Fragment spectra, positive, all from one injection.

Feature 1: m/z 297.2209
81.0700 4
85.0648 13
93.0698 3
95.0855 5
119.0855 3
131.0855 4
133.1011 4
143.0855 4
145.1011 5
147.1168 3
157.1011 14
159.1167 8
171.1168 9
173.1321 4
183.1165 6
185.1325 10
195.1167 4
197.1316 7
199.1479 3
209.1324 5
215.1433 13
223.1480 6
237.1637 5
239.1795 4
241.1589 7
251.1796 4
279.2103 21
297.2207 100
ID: The ion is C21H29O+. Likely class: Steroids and steroid derivatives. May be an in-source fragment. Retention time: 240 s.
Peak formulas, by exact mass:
- m/z 81.0700 C6H9+
- m/z 85.0648 C5H9O+
- m/z 93.0698 C7H9+
- m/z 95.0855 C7H11+
- m/z 119.0855 C9H11+
- m/z 131.0855 C10H11+
- m/z 133.1011 C10H13+
- m/z 143.0855 C11H11+
- m/z 145.1011 C11H13+
- m/z 147.1168 C11H15+
- m/z 157.1011 C12H13+
- m/z 159.1167 C12H15+
- m/z 171.1168 C13H15+
- m/z 173.1321 C13H17+
- m/z 183.1165 C14H15+
- m/z 185.1325 C14H17+
- m/z 195.1167 C15H15+
- m/z 197.1316 C15H17+
- m/z 199.1479 C15H19+ (loss of C6H10O)
- m/z 209.1324 C16H17+ (loss of C5H12O)
- m/z 215.1433 C15H19O+ (loss of C6H10)
- m/z 223.1480 C17H19+ (loss of C4H10O)
- m/z 237.1637 C18H21+ (loss of C3H8O)
- m/z 239.1795 C18H23+ (loss of C3H6O)
- m/z 241.1589 C17H21O+ (loss of C4H8)
- m/z 251.1796 C19H23+ (loss of C2H6O)
- m/z 279.2103 C21H27+ (loss of H2O)
- m/z 297.2207 C21H29O+ (precursor)

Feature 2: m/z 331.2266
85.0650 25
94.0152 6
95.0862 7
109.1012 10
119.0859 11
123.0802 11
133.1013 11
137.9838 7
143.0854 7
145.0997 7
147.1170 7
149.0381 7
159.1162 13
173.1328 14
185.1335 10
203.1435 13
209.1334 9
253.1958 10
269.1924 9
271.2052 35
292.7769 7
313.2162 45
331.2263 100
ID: The ion is C21H31O3+. Retention time: 249 s.
Peak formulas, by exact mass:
- m/z 85.0650 C5H9O+
- m/z 95.0862 C7H11+
- m/z 109.1012 C8H13+
- m/z 119.0859 C9H11+
- m/z 123.0802 C8H11O+
- m/z 133.1013 C10H13+
- m/z 143.0854 C11H11+
- m/z 147.1170 C11H15+
- m/z 159.1162 C12H15+
- m/z 173.1328 C13H17+
- m/z 203.1435 C14H19O+
- m/z 253.1958 C19H25+ (loss of C2H6O3)
- m/z 271.2052 C19H27O+ (loss of C2H4O2)
- m/z 313.2162 C21H29O2+ (loss of H2O)
- m/z 331.2263 C21H31O3+ (precursor)

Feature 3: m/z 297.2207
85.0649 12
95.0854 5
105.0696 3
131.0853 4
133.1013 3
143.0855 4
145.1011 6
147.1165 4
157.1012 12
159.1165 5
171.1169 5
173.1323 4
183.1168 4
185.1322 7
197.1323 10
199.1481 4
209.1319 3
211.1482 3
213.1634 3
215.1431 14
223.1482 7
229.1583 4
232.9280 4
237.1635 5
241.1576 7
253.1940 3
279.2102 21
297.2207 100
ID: The ion is C21H29O+. Retention time: 251 s.
Peak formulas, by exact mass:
- m/z 85.0649 C5H9O+
- m/z 95.0854 C7H11+
- m/z 105.0696 C8H9+
- m/z 131.0853 C10H11+
- m/z 133.1013 C10H13+
- m/z 143.0855 C11H11+
- m/z 145.1011 C11H13+
- m/z 147.1165 C11H15+
- m/z 157.1012 C12H13+
- m/z 159.1165 C12H15+
- m/z 171.1169 C13H15+
- m/z 173.1323 C13H17+
- m/z 183.1168 C14H15+
- m/z 185.1322 C14H17+
- m/z 197.1323 C15H17+
- m/z 199.1481 C15H19+ (loss of C6H10O)
- m/z 209.1319 C16H17+ (loss of C5H12O)
- m/z 211.1482 C16H19+ (loss of C5H10O)
- m/z 213.1634 C16H21+ (loss of C5H8O)
- m/z 215.1431 C15H19O+ (loss of C6H10)
- m/z 223.1482 C17H19+ (loss of C4H10O)
- m/z 229.1583 C16H21O+ (loss of C5H8)
- m/z 237.1635 C18H21+ (loss of C3H8O)
- m/z 253.1940 C19H25+ (loss of C2H4O)
- m/z 279.2102 C21H27+ (loss of H2O)
- m/z 297.2207 C21H29O+ (precursor)

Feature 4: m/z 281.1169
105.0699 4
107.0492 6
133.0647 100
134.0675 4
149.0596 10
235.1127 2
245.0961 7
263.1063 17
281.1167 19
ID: The ion is C18H17O3+. Retention time: 253 s.
Peak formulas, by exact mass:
- m/z 107.0492 C7H7O+
- m/z 133.0647 C9H9O+
- m/z 149.0596 C9H9O2+
- m/z 245.0961 C18H13O+ (loss of 2 H2O)
- m/z 263.1063 C18H15O2+ (loss of H2O)
- m/z 281.1167 C18H17O3+ (precursor)
Chance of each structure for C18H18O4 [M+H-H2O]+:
- Enterolactone, O=C1OCC(Cc2cccc(O)c2)C1Cc1cccc(O)c1 30%
- something else 70%

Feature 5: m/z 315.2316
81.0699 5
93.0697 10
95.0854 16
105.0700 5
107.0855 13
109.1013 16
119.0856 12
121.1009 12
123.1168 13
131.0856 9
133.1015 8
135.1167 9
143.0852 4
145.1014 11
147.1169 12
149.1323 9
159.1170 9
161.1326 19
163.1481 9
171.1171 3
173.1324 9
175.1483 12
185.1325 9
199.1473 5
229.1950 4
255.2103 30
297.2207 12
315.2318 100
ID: The ion is C21H31O2+. Retention time: 256 s.
Peak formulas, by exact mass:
- m/z 81.0699 C6H9+
- m/z 93.0697 C7H9+
- m/z 95.0854 C7H11+
- m/z 105.0700 C8H9+
- m/z 107.0855 C8H11+
- m/z 109.1013 C8H13+
- m/z 119.0856 C9H11+
- m/z 121.1009 C9H13+
- m/z 123.1168 C9H15+
- m/z 131.0856 C10H11+
- m/z 133.1015 C10H13+
- m/z 135.1167 C10H15+
- m/z 143.0852 C11H11+
- m/z 145.1014 C11H13+
- m/z 147.1169 C11H15+
- m/z 149.1323 C11H17+
- m/z 159.1170 C12H15+
- m/z 161.1326 C12H17+
- m/z 163.1481 C12H19+
- m/z 171.1171 C13H15+
- m/z 173.1324 C13H17+
- m/z 175.1483 C13H19+
- m/z 185.1325 C14H17+
- m/z 199.1473 C15H19+
- m/z 229.1950 C17H25+ (loss of C4H6O2)
- m/z 255.2103 C19H27+ (loss of C2H4O2)
- m/z 297.2207 C21H29O+ (loss of H2O)
- m/z 315.2318 C21H31O2+ (precursor)

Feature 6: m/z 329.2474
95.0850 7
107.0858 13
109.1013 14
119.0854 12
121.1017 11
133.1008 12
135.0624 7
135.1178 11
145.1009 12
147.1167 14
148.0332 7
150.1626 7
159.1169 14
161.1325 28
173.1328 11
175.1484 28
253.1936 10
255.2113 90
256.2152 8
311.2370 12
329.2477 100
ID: The ion is C22H33O2+. Likely class: Steroids and steroid derivatives. Retention time: 269 s.
Peak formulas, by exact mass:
- m/z 95.0850 C7H11+
- m/z 107.0858 C8H11+
- m/z 109.1013 C8H13+
- m/z 119.0854 C9H11+
- m/z 121.1017 C9H13+
- m/z 133.1008 C10H13+
- m/z 145.1009 C11H13+
- m/z 147.1167 C11H15+
- m/z 159.1169 C12H15+
- m/z 161.1325 C12H17+
- m/z 173.1328 C13H17+
- m/z 175.1484 C13H19+
- m/z 255.2113 C19H27+ (loss of C3H6O2)
- m/z 311.2370 C22H31O+ (loss of H2O)
- m/z 329.2477 C22H33O2+ (precursor)

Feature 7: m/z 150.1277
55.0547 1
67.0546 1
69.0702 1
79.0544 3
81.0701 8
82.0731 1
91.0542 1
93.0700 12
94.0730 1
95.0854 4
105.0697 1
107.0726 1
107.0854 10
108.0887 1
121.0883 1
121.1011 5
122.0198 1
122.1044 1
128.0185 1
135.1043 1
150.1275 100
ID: The ion is C10H16N+. Retention time: 271 s.
Peak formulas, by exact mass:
- m/z 55.0547 C4H7+ (loss of C6H9N)
- m/z 67.0546 C5H7+ (loss of C5H9N)
- m/z 69.0702 C5H9+ (loss of C5H7N)
- m/z 79.0544 C6H7+ (loss of C4H9N)
- m/z 81.0701 C6H9+ (loss of C4H7N)
- m/z 91.0542 C7H7+ (loss of C3H9N)
- m/z 93.0700 C7H9+ (loss of C3H7N)
- m/z 95.0854 C7H11+ (loss of C3H5N)
- m/z 105.0697 C8H9+ (loss of C2H7N)
- m/z 107.0726 C7H9N+•
- m/z 107.0854 C8H11+ (loss of C2H5N)
- m/z 121.0883 C8H11N+•
- m/z 121.1011 C9H13+ (loss of CH3N)
- m/z 150.1275 C10H16N+ (precursor)

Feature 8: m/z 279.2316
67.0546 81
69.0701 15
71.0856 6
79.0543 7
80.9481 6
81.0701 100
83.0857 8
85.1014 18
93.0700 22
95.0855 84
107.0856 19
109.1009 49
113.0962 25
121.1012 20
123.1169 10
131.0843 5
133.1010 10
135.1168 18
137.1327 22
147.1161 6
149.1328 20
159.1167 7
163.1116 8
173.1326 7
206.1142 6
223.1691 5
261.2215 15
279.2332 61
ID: The ion is C18H31O2+. Retention time: 271 s.
Peak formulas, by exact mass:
- m/z 67.0546 C5H7+
- m/z 69.0701 C5H9+
- m/z 71.0856 C5H11+
- m/z 79.0543 C6H7+
- m/z 81.0701 C6H9+
- m/z 83.0857 C6H11+
- m/z 85.1014 C6H13+
- m/z 93.0700 C7H9+
- m/z 95.0855 C7H11+
- m/z 107.0856 C8H11+
- m/z 109.1009 C8H13+
- m/z 113.0962 C7H13O+
- m/z 121.1012 C9H13+
- m/z 123.1169 C9H15+
- m/z 133.1010 C10H13+
- m/z 135.1168 C10H15+
- m/z 137.1327 C10H17+
- m/z 147.1161 C11H15+
- m/z 149.1328 C11H17+
- m/z 163.1116 C11H15O+
- m/z 223.1691 C14H23O2+ (loss of C4H8)
- m/z 261.2215 C18H29O+ (loss of H2O)
- m/z 279.2332 C18H31O2+ (precursor)

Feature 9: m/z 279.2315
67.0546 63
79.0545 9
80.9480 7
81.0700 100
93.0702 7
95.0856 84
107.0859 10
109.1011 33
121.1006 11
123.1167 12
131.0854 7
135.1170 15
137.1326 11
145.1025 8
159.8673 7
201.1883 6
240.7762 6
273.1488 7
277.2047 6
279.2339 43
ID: The ion is C18H31O2+. Retention time: 282 s.
Peak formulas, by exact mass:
- m/z 67.0546 C5H7+
- m/z 79.0545 C6H7+
- m/z 81.0700 C6H9+
- m/z 93.0702 C7H9+
- m/z 95.0856 C7H11+
- m/z 107.0859 C8H11+
- m/z 109.1011 C8H13+
- m/z 121.1006 C9H13+
- m/z 123.1167 C9H15+
- m/z 131.0854 C10H11+
- m/z 135.1170 C10H15+
- m/z 137.1326 C10H17+
- m/z 279.2339 C18H31O2+ (precursor)

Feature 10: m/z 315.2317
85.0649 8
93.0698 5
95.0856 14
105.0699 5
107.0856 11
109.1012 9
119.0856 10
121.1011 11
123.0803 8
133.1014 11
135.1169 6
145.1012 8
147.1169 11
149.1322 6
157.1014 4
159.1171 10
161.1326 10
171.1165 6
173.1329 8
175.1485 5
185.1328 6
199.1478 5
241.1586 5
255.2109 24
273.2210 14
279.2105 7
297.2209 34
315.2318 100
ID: The ion is C21H31O2+. Likely class: Steroids and steroid derivatives. Retention time: 286 s.
Peak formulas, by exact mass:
- m/z 85.0649 C5H9O+
- m/z 93.0698 C7H9+
- m/z 95.0856 C7H11+
- m/z 105.0699 C8H9+
- m/z 107.0856 C8H11+
- m/z 109.1012 C8H13+
- m/z 119.0856 C9H11+
- m/z 121.1011 C9H13+
- m/z 123.0803 C8H11O+
- m/z 133.1014 C10H13+
- m/z 135.1169 C10H15+
- m/z 145.1012 C11H13+
- m/z 147.1169 C11H15+
- m/z 149.1322 C11H17+
- m/z 157.1014 C12H13+
- m/z 159.1171 C12H15+
- m/z 161.1326 C12H17+
- m/z 171.1165 C13H15+
- m/z 173.1329 C13H17+
- m/z 175.1485 C13H19+
- m/z 185.1328 C14H17+
- m/z 199.1478 C15H19+
- m/z 241.1586 C17H21O+ (loss of C4H10O)
- m/z 255.2109 C19H27+ (loss of C2H4O2)
- m/z 273.2210 C19H29O+ (loss of C2H2O)
- m/z 279.2105 C21H27+ (loss of 2 H2O)
- m/z 297.2209 C21H29O+ (loss of H2O)
- m/z 315.2318 C21H31O2+ (precursor)

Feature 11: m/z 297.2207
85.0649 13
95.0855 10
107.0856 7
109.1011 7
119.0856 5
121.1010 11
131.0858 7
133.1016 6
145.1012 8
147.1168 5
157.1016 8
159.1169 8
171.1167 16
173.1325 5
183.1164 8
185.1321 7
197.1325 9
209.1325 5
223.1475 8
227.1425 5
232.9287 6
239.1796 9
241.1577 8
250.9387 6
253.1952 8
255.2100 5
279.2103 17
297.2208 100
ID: The ion is C21H29O+. Likely class: Steroids and steroid derivatives. Retention time: 287 s.
Peak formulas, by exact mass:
- m/z 85.0649 C5H9O+
- m/z 95.0855 C7H11+
- m/z 107.0856 C8H11+
- m/z 109.1011 C8H13+
- m/z 119.0856 C9H11+
- m/z 121.1010 C9H13+
- m/z 131.0858 C10H11+
- m/z 133.1016 C10H13+
- m/z 145.1012 C11H13+
- m/z 147.1168 C11H15+
- m/z 157.1016 C12H13+
- m/z 159.1169 C12H15+
- m/z 171.1167 C13H15+
- m/z 173.1325 C13H17+
- m/z 183.1164 C14H15+
- m/z 185.1321 C14H17+
- m/z 197.1325 C15H17+
- m/z 209.1325 C16H17+ (loss of C5H12O)
- m/z 223.1475 C17H19+ (loss of C4H10O)
- m/z 227.1425 C16H19O+ (loss of C5H10)
- m/z 239.1796 C18H23+ (loss of C3H6O)
- m/z 241.1577 C17H21O+ (loss of C4H8)
- m/z 253.1952 C19H25+ (loss of C2H4O)
- m/z 255.2100 C19H27+ (loss of C2H2O)
- m/z 279.2103 C21H27+ (loss of H2O)
- m/z 297.2208 C21H29O+ (precursor)

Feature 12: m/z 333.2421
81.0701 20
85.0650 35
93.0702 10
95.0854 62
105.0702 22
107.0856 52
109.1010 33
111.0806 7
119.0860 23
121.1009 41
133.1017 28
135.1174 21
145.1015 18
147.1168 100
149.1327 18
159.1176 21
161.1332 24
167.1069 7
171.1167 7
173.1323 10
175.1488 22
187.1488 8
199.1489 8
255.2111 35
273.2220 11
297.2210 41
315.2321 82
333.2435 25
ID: C21H33O3+; most likely C21H32O3 as [M+H]+. No structure assigned. Retention time: 301 s.
Peak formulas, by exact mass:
- m/z 81.0701 C6H9+
- m/z 85.0650 C5H9O+
- m/z 93.0702 C7H9+
- m/z 95.0854 C7H11+
- m/z 105.0702 C8H9+
- m/z 107.0856 C8H11+
- m/z 109.1010 C8H13+
- m/z 111.0806 C7H11O+
- m/z 119.0860 C9H11+
- m/z 121.1009 C9H13+
- m/z 133.1017 C10H13+
- m/z 135.1174 C10H15+
- m/z 145.1015 C11H13+
- m/z 147.1168 C11H15+
- m/z 149.1327 C11H17+
- m/z 159.1176 C12H15+
- m/z 161.1332 C12H17+
- m/z 167.1069 C10H15O2+
- m/z 171.1167 C13H15+
- m/z 173.1323 C13H17+
- m/z 175.1488 C13H19+
- m/z 187.1488 C14H19+
- m/z 199.1489 C15H19+
- m/z 255.2111 C19H27+ (loss of C2H6O3)
- m/z 273.2220 C19H29O+ (loss of C2H4O2)
- m/z 297.2210 C21H29O+ (loss of 2 H2O)
- m/z 315.2321 C21H31O2+ (loss of H2O)
- m/z 333.2435 C21H33O3+ (precursor)
Chance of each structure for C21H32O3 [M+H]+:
- Alfaxalone, CC(=O)C1CCC2C3CCC4CC(O)CCC4(C)C3C(=O)CC12C 24%
- CC(=O)C1CCC2C3CCC4CCC(O)CC4(C)C3C(=O)CC12C 6%
- CC(=O)C1CCC2C3CCC4CCCC(O)C4(C)C3C(=O)CC12C 5%
- CC(=O)C1CCC2C3CCC4CC(O)C(=O)CC4(C)C3CCC12C 5%
- CC(=O)C1CCC2(C)C(CCC3C4CCC(=O)OC4(C)CCC32)C1 (in silico) 3%
- something else 57%

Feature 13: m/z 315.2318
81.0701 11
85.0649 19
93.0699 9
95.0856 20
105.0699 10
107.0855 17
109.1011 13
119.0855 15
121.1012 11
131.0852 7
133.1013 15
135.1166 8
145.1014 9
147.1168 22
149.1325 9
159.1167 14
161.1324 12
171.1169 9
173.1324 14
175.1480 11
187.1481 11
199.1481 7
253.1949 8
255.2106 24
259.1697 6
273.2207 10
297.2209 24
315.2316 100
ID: The ion is C21H31O2+. Retention time: 302 s.
Peak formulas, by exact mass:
- m/z 81.0701 C6H9+
- m/z 85.0649 C5H9O+
- m/z 93.0699 C7H9+
- m/z 95.0856 C7H11+
- m/z 105.0699 C8H9+
- m/z 107.0855 C8H11+
- m/z 109.1011 C8H13+
- m/z 119.0855 C9H11+
- m/z 121.1012 C9H13+
- m/z 131.0852 C10H11+
- m/z 133.1013 C10H13+
- m/z 135.1166 C10H15+
- m/z 145.1014 C11H13+
- m/z 147.1168 C11H15+
- m/z 149.1325 C11H17+
- m/z 159.1167 C12H15+
- m/z 161.1324 C12H17+
- m/z 171.1169 C13H15+
- m/z 173.1324 C13H17+
- m/z 175.1480 C13H19+
- m/z 187.1481 C14H19+
- m/z 199.1481 C15H19+
- m/z 253.1949 C19H25+ (loss of C2H6O2)
- m/z 255.2106 C19H27+ (loss of C2H4O2)
- m/z 259.1697 C17H23O2+ (loss of C4H8)
- m/z 273.2207 C19H29O+ (loss of C2H2O)
- m/z 297.2209 C21H29O+ (loss of H2O)
- m/z 315.2316 C21H31O2+ (precursor)

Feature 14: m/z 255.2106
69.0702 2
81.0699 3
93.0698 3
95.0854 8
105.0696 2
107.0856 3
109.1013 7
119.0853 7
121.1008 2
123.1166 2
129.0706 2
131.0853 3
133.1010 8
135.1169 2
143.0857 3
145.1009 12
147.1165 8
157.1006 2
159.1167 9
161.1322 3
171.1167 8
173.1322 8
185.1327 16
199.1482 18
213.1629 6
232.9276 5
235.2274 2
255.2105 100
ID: The ion is C19H27+. Retention time: 303 s.
Peak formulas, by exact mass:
- m/z 69.0702 C5H9+
- m/z 81.0699 C6H9+
- m/z 93.0698 C7H9+
- m/z 95.0854 C7H11+
- m/z 105.0696 C8H9+
- m/z 107.0856 C8H11+
- m/z 109.1013 C8H13+
- m/z 119.0853 C9H11+
- m/z 121.1008 C9H13+
- m/z 123.1166 C9H15+
- m/z 129.0706 C10H9+
- m/z 131.0853 C10H11+
- m/z 133.1010 C10H13+
- m/z 135.1169 C10H15+
- m/z 143.0857 C11H11+
- m/z 145.1009 C11H13+
- m/z 147.1165 C11H15+
- m/z 157.1006 C12H13+ (loss of C7H14)
- m/z 159.1167 C12H15+ (loss of C7H12)
- m/z 161.1322 C12H17+ (loss of C7H10)
- m/z 171.1167 C13H15+ (loss of C6H12)
- m/z 173.1322 C13H17+ (loss of C6H10)
- m/z 185.1327 C14H17+ (loss of C5H10)
- m/z 199.1482 C15H19+ (loss of C4H8)
- m/z 213.1629 C16H21+ (loss of C3H6)
- m/z 255.2105 C19H27+ (precursor)

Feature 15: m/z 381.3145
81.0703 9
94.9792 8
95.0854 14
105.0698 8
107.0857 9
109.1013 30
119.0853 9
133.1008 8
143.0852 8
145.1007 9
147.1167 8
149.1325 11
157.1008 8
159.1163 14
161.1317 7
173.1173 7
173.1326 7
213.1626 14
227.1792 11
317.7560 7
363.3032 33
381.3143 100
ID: The ion is C27H41O+. Retention time: 305 s.
Peak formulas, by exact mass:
- m/z 81.0703 C6H9+
- m/z 95.0854 C7H11+
- m/z 105.0698 C8H9+
- m/z 107.0857 C8H11+
- m/z 109.1013 C8H13+
- m/z 119.0853 C9H11+
- m/z 133.1008 C10H13+
- m/z 143.0852 C11H11+
- m/z 145.1007 C11H13+
- m/z 147.1167 C11H15+
- m/z 149.1325 C11H17+
- m/z 157.1008 C12H13+
- m/z 159.1163 C12H15+
- m/z 161.1317 C12H17+
- m/z 173.1326 C13H17+
- m/z 227.1792 C17H23+
- m/z 363.3032 C27H39+ (loss of H2O)
- m/z 381.3143 C27H41O+ (precursor)
Chance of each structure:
- Secalciferol, C=C1CCC(O)CC1=CC=C1CCCC2(C)C1CCC2C(C)CCC(O)C(C)(C)O as [M+H-2H2O]+ 23%
- C=C(C)C=CC=C(C)C1=CCC2C3CCC4CC(O)CCC4(C)C3CCC12C as [M+H]+ 4%
- CC(C)=CCCC(C)C1CCC2C3C(O)C=C4CC(O)CCC4(C)C3CC(O)C12C as [M+H-2H2O]+ (in silico) 3%
- something else 70%

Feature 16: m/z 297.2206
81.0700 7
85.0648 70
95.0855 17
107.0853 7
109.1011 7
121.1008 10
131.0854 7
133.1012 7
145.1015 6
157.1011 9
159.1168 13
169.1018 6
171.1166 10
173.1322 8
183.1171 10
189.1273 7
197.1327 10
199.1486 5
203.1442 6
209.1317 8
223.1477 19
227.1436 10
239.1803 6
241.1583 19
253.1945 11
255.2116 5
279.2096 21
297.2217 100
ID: The ion is C21H29O+. Retention time: 306 s.
Peak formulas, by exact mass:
- m/z 81.0700 C6H9+
- m/z 85.0648 C5H9O+
- m/z 95.0855 C7H11+
- m/z 107.0853 C8H11+
- m/z 109.1011 C8H13+
- m/z 121.1008 C9H13+
- m/z 131.0854 C10H11+
- m/z 133.1012 C10H13+
- m/z 145.1015 C11H13+
- m/z 157.1011 C12H13+
- m/z 159.1168 C12H15+
- m/z 169.1018 C13H13+
- m/z 171.1166 C13H15+
- m/z 173.1322 C13H17+
- m/z 183.1171 C14H15+
- m/z 189.1273 C13H17O+
- m/z 197.1327 C15H17+
- m/z 199.1486 C15H19+ (loss of C6H10O)
- m/z 209.1317 C16H17+ (loss of C5H12O)
- m/z 223.1477 C17H19+ (loss of C4H10O)
- m/z 227.1436 C16H19O+ (loss of C5H10)
- m/z 239.1803 C18H23+ (loss of C3H6O)
- m/z 241.1583 C17H21O+ (loss of C4H8)
- m/z 253.1945 C19H25+ (loss of C2H4O)
- m/z 255.2116 C19H27+ (loss of C2H2O)
- m/z 279.2096 C21H27+ (loss of H2O)
- m/z 297.2217 C21H29O+ (precursor)

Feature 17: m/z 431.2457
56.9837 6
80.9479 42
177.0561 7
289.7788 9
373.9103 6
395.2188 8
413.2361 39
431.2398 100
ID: Unassigned. Retention time: 308 s.

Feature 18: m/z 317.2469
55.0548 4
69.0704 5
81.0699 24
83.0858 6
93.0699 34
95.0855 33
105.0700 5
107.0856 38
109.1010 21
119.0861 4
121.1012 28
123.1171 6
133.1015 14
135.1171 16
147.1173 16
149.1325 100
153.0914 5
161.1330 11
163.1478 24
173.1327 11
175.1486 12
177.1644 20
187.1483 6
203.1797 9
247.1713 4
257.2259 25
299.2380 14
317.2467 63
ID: The ion is C21H33O2+. Retention time: 317 s.
Peak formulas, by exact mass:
- m/z 69.0704 C5H9+
- m/z 81.0699 C6H9+
- m/z 83.0858 C6H11+
- m/z 93.0699 C7H9+
- m/z 95.0855 C7H11+
- m/z 105.0700 C8H9+
- m/z 107.0856 C8H11+
- m/z 109.1010 C8H13+
- m/z 121.1012 C9H13+
- m/z 123.1171 C9H15+
- m/z 133.1015 C10H13+
- m/z 135.1171 C10H15+
- m/z 147.1173 C11H15+
- m/z 149.1325 C11H17+
- m/z 153.0914 C9H13O2+
- m/z 161.1330 C12H17+
- m/z 163.1478 C12H19+
- m/z 173.1327 C13H17+
- m/z 175.1486 C13H19+
- m/z 177.1644 C13H21+
- m/z 187.1483 C14H19+
- m/z 203.1797 C15H23+
- m/z 257.2259 C19H29+ (loss of C2H4O2)
- m/z 299.2380 C21H31O+ (loss of H2O)
- m/z 317.2467 C21H33O2+ (precursor)

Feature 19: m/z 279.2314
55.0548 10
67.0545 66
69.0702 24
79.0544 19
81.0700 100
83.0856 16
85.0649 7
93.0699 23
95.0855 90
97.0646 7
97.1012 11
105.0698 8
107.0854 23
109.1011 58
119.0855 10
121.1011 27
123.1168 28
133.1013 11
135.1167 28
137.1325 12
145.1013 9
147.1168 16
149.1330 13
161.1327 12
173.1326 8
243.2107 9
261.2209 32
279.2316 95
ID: The ion is C18H31O2+. Likely class: Fatty Acyls. Retention time: 318 s.
Peak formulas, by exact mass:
- m/z 55.0548 C4H7+
- m/z 67.0545 C5H7+
- m/z 69.0702 C5H9+
- m/z 79.0544 C6H7+
- m/z 81.0700 C6H9+
- m/z 83.0856 C6H11+
- m/z 85.0649 C5H9O+
- m/z 93.0699 C7H9+
- m/z 95.0855 C7H11+
- m/z 97.0646 C6H9O+
- m/z 97.1012 C7H13+
- m/z 105.0698 C8H9+
- m/z 107.0854 C8H11+
- m/z 109.1011 C8H13+
- m/z 119.0855 C9H11+
- m/z 121.1011 C9H13+
- m/z 123.1168 C9H15+
- m/z 133.1013 C10H13+
- m/z 135.1167 C10H15+
- m/z 137.1325 C10H17+
- m/z 145.1013 C11H13+
- m/z 147.1168 C11H15+
- m/z 149.1330 C11H17+
- m/z 161.1327 C12H17+
- m/z 243.2107 C18H27+ (loss of 2 H2O)
- m/z 261.2209 C18H29O+ (loss of H2O)
- m/z 279.2316 C18H31O2+ (precursor)

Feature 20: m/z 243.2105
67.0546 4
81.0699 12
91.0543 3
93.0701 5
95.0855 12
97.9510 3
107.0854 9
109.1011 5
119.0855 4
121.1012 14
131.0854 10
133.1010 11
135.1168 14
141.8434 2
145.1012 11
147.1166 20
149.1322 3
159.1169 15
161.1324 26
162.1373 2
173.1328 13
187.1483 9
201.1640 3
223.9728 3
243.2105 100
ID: The ion is C18H27+. Retention time: 319 s.
Peak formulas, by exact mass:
- m/z 67.0546 C5H7+
- m/z 81.0699 C6H9+
- m/z 91.0543 C7H7+
- m/z 93.0701 C7H9+
- m/z 95.0855 C7H11+
- m/z 107.0854 C8H11+
- m/z 109.1011 C8H13+
- m/z 119.0855 C9H11+
- m/z 121.1012 C9H13+
- m/z 131.0854 C10H11+
- m/z 133.1010 C10H13+
- m/z 135.1168 C10H15+
- m/z 145.1012 C11H13+ (loss of C7H14)
- m/z 147.1166 C11H15+ (loss of C7H12)
- m/z 149.1322 C11H17+ (loss of C7H10)
- m/z 159.1169 C12H15+ (loss of C6H12)
- m/z 161.1324 C12H17+ (loss of C6H10)
- m/z 173.1328 C13H17+ (loss of C5H10)
- m/z 187.1483 C14H19+ (loss of C4H8)
- m/z 201.1640 C15H21+ (loss of C3H6)
- m/z 243.2105 C18H27+ (precursor)

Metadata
Source: Rattus
Acquired on: Q Exactive
Preparation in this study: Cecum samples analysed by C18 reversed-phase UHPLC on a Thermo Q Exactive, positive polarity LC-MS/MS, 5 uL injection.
Material: cecum
Method: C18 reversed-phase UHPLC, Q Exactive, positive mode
Study: SEED - Rat Cecum
